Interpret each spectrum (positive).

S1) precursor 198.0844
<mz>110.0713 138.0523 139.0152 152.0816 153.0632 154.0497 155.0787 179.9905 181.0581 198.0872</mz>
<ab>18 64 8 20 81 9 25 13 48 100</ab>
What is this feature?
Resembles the [M+Na]+ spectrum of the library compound (CCCNC(CCCNC(N)=O)C(=O)O, m/z 240.1319); the precursor differs by -C3H6. That gives C6H13N3O3 ([M+Na]+). The scaffold is a hypothesis. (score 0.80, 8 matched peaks). Eluted at 0.3 min.
Peak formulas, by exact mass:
- 181.0581: C6H10N2NaO3+ (NH3 lost)
- 155.0787: C5H12N2NaO2+ (HNCO lost)
- 153.0632: C5H10N2NaO2+ (CH3NO lost)
- 138.0523: C5H9NNaO2+ (CH4N2O lost)

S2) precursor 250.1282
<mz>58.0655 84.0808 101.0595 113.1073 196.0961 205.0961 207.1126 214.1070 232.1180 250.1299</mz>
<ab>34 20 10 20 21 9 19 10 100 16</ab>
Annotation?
C10H20NO6+; most likely C10H19NO6 as [M+H]+. No structure assigned. Estimated probability 0.90. Eluted at 0.4 min.
Peak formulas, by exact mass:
- 250.1299: C10H20NO6+ precursor
- 232.1180: C10H18NO5+ (H2O lost)
- 214.1070: C10H16NO4+ (2 H2O lost)
- 196.0961: C10H14NO3+ (3 H2O lost)
- 101.0595: C5H9O2+
- 84.0808: C5H10N+
- 58.0655: C3H8N+

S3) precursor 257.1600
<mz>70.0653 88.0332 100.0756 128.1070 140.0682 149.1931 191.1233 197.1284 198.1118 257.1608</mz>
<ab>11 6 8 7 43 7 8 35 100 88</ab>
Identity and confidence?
C11H21N4O3+; most likely C11H20N4O3 as [M+H]+. No structure assigned. Estimated probability 0.93. Eluted at 0.6 min.
Peak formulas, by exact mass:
- 257.1608: C11H21N4O3+ precursor
- 198.1118: C10H16NO3+ (CH5N3 lost)
- 197.1284: C10H17N2O2+ (CH4N2O lost)
- 140.0682: C5H8N4O+•
- 128.1070: C7H14NO+
- 100.0756: C5H10NO+
- 70.0653: C4H8N+
Ranked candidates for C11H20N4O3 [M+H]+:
- N=C(N)NCCCCC(=O)N1CCCC1C(=O)O (in silico), p=16%
- not listed, p=84%

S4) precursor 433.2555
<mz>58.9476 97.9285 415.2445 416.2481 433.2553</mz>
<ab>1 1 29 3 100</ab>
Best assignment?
The ion is C23H38NaO6+. Estimated probability 0.96. Eluted at 3.1 min.
Peak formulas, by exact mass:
- 433.2553: C23H38NaO6+ precursor
- 415.2445: C23H36NaO5+ (H2O lost)

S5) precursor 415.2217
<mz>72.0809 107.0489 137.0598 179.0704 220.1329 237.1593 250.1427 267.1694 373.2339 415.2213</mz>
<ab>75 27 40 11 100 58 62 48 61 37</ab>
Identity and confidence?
C23H31N2O5+; most likely C23H30N2O5 as [M+H]+. No structure assigned. Estimated probability 0.97. Eluted at 3.3 min.
Peak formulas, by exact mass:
- 415.2213: C23H31N2O5+ precursor
- 267.1694: C14H23N2O3+
- 250.1427: C14H20NO3+
- 237.1593: C13H21N2O2+
- 220.1329: C13H18NO2+
- 179.0704: C10H11O3+
- 137.0598: C8H9O2+
- 107.0489: C7H7O+
- 72.0809: C4H10N+
Ranked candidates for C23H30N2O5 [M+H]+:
- COc1cc(CCC(=O)NCCCCNC(=O)CCc2ccc(O)cc2)ccc1O (in silico), p=21%
- not listed, p=79%

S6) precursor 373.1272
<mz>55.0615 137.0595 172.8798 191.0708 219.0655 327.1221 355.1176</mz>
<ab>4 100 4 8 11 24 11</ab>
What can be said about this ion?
The ion is C20H21O7+. Estimated probability 1.00. Eluted at 3.5 min.
Peak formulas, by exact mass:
- 355.1176: C20H19O6+ (H2O lost)
- 327.1221: C19H19O5+ (CH2O2 lost)
- 219.0655: C12H11O4+
- 191.0708: C11H11O3+
- 137.0595: C8H9O2+

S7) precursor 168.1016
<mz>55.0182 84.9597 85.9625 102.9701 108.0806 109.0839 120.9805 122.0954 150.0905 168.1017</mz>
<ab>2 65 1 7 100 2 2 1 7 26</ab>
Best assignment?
C9H14NO2+; most likely C9H13NO2 as [M+H]+. No structure assigned. Estimated probability 0.99. Eluted at 3.7 min.
Peak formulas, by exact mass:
- 168.1017: C9H14NO2+ precursor
- 150.0905: C9H12NO+ (H2O lost)
- 108.0806: C7H10N+ (C2H4O2 lost)

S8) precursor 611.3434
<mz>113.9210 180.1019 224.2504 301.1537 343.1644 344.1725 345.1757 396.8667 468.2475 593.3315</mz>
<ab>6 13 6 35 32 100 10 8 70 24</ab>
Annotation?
C33H47N4O7+; most likely C33H46N4O7 as [M+H]+. No structure assigned. Estimated probability 0.93. Eluted at 3.7 min.
Peak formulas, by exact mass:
- 593.3315: C33H45N4O6+ (H2O lost)
- 468.2475: C26H34N3O5+
- 344.1725: C19H24N2O4+•
- 343.1644: C19H23N2O4+
- 301.1537: C17H21N2O3+
- 180.1019: C10H14NO2+

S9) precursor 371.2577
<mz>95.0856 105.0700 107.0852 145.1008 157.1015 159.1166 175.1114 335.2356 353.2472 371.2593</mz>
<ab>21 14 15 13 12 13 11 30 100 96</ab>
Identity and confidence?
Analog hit: Deoxycholic acid | CC(CCC(=O)O)C1CCC2C3CCC4CC(O)CCC4(C)C3CC(O)C12C | [M+H-H2O]+ | delta -4.0313 | -H4. Ion formula C24H35O3+. The scaffold is a hypothesis. Eluted at 3.9 min.
Peak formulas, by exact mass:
- 371.2593: C24H35O3+ precursor
- 353.2472: C24H33O2+ (H2O lost)
- 335.2356: C24H31O+ (2 H2O lost)
- 159.1166: C12H15+
- 157.1015: C12H13+
- 145.1008: C11H13+
- 107.0852: C8H11+
- 105.0700: C8H9+
- 95.0856: C7H11+

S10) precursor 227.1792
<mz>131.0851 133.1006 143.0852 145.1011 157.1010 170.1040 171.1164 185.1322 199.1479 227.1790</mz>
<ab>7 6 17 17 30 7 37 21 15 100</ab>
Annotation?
The ion is C17H23+. Estimated probability 1.00. Eluted at 4.1 min.
Peak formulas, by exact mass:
- 227.1790: C17H23+ precursor
- 199.1479: C15H19+ (C2H4 lost)
- 185.1322: C14H17+ (C3H6 lost)
- 171.1164: C13H15+ (C4H8 lost)
- 157.1010: C12H13+ (C5H10 lost)
- 145.1011: C11H13+ (C6H10 lost)
- 143.0852: C11H11+ (C6H12 lost)
- 133.1006: C10H13+ (C7H10 lost)
- 131.0851: C10H11+ (C7H12 lost)

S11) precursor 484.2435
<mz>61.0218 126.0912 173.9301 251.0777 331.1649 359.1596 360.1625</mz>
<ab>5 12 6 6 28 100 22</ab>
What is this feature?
The ion is C26H34N3O6+. Likely class: Tetrapyrroles and derivatives. Estimated probability 0.98. Eluted at 4.1 min.
Peak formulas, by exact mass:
- 359.1596: C19H23N2O5+
- 331.1649: C18H23N2O4+
- 126.0912: C7H12NO+

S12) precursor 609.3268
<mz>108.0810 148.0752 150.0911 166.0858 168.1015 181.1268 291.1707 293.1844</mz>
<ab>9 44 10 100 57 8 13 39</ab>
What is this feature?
The ion is C33H45N4O7+. Estimated probability 0.96. Eluted at 4.5 min.
Peak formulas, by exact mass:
- 293.1844: C16H25N2O3+
- 291.1707: C16H23N2O3+
- 168.1015: C9H14NO2+
- 166.0858: C9H12NO2+
- 150.0911: C9H12NO+
- 148.0752: C9H10NO+
- 108.0810: C7H10N+

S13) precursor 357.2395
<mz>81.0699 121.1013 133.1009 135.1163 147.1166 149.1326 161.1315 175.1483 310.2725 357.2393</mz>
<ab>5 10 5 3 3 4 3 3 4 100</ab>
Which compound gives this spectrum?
The ion is C21H34NaO3+. This ion alone may not settle the call. Estimated probability 0.94. Eluted at 4.8 min.
Peak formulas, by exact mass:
- 357.2393: C21H34NaO3+ precursor
- 175.1483: C13H19+
- 161.1315: C12H17+
- 149.1326: C11H17+
- 147.1166: C11H15+
- 135.1163: C10H15+
- 133.1009: C10H13+
- 121.1013: C9H13+
- 81.0699: C6H9+

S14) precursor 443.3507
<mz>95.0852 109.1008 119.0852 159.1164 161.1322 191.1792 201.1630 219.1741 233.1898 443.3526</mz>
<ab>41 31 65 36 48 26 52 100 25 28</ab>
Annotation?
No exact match. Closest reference: Asiatic Acid, CC1CCC2(C(=O)O)CCC3(C)C(=CCC4C5(C)CC(O)C(O)C(C)(CO)C5CCC43C)C2C1C ([M+H-H2O]+ 471.3469), shifted by -27.9949 (-CO). Ion formula C29H47O3+. The scaffold is a hypothesis. Eluted at 5.0 min.
Peak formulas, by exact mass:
- 443.3526: C29H47O3+ precursor
- 233.1898: C16H25O+
- 219.1741: C15H23O+
- 201.1630: C15H21+
- 191.1792: C14H23+
- 161.1322: C12H17+
- 159.1164: C12H15+
- 119.0852: C9H11+
- 109.1008: C8H13+
- 95.0852: C7H11+

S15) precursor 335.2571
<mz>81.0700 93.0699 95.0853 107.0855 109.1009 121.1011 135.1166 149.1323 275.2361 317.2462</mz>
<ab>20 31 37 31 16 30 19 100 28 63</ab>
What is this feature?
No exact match. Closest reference: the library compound, CC(=CCCC(C)C1CCC(C)C12CC=C(C)C(O)C2)CO ([M+H-H2O]+ 289.2526), shifted by +46.0055 (+CH2O2). That gives C21H35O3+. Treat the relationship as a lead only. Eluted at 5.3 min.
Peak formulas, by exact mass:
- 317.2462: C21H33O2+ (H2O lost)
- 149.1323: C11H17+
- 135.1166: C10H15+
- 121.1011: C9H13+
- 109.1009: C8H13+
- 107.0855: C8H11+
- 95.0853: C7H11+
- 93.0699: C7H9+
- 81.0700: C6H9+

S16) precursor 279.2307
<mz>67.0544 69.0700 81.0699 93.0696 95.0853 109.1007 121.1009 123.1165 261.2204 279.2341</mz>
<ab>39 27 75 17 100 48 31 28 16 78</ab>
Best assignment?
Level 3: C18H30O2 | [M+H]+ | FA 18:3 or isomer. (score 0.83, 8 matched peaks). Eluted at 5.3 min.
Peak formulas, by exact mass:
- 279.2341: C18H31O2+ precursor
- 123.1165: C9H15+
- 121.1009: C9H13+
- 109.1007: C8H13+
- 95.0853: C7H11+
- 93.0696: C7H9+
- 81.0699: C6H9+
- 69.0700: C5H9+
- 67.0544: C5H7+

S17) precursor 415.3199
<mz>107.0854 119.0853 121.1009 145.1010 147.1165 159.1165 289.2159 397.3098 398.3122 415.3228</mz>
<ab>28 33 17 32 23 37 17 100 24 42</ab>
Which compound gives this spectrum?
trihydroxycholestanoic acid, C27H46O5, [M+H-2H2O]+, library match (level 2). SMILES CC(CCCC(C)C1CCC2C3C(O)CC4CC(O)CCC4(C)C3CC(O)C12C)C(=O)O Isomers are not excluded. Eluted at 5.8 min.
Peak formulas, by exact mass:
- 415.3228: C27H43O3+ precursor
- 397.3098: C27H41O2+ (H2O lost)
- 289.2159: C19H29O2+
- 159.1165: C12H15+
- 147.1165: C11H15+
- 145.1010: C11H13+
- 121.1009: C9H13+
- 119.0853: C9H11+
- 107.0854: C8H11+

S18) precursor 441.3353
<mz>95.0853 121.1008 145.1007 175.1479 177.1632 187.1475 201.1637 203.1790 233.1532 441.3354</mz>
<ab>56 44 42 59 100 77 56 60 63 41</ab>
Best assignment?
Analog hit: Betulonic acid | C=C(C)C1CCC2(C(=O)O)CCC3(C)C(CCC4C5(C)CCC(=O)C(C)(C)C5CCC43C)C12 | [M+H]+ | delta -14.0157 | -CH2. So [M+H]+ of C29H44O3. Likely change: one CH2 fewer (demethylated form or lower homolog). The formula is firmer than the structure. Eluted at 6.5 min.
Peak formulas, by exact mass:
- 441.3354: C29H45O3+ precursor
- 233.1532: C15H21O2+
- 203.1790: C15H23+
- 201.1637: C15H21+
- 187.1475: C14H19+
- 177.1632: C13H21+
- 175.1479: C13H19+
- 145.1007: C11H13+
- 121.1008: C9H13+
- 95.0853: C7H11+

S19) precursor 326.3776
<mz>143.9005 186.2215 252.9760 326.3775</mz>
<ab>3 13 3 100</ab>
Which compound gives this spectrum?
Didecyl-dimethylammonium, CCCCCCCCCC[N+](C)(C)CCCCCCCCCC or a close isomer (C22H48N, [M]+). Estimated probability 0.90. Eluted at 7.6 min.
Peak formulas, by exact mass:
- 326.3775: C22H48N+ precursor
- 186.2215: C12H28N+
Ranked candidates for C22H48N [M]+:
- Didecyl-dimethylammonium, CCCCCCCCCC[N+](C)(C)CCCCCCCCCC, p=90%
- not listed, p=10%

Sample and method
Species: Rattus
Acquired on: Q Exactive
Preparation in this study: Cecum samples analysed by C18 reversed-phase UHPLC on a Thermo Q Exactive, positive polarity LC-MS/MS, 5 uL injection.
Material: cecum
Method: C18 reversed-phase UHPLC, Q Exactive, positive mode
Title: SEED - Rat Cecum
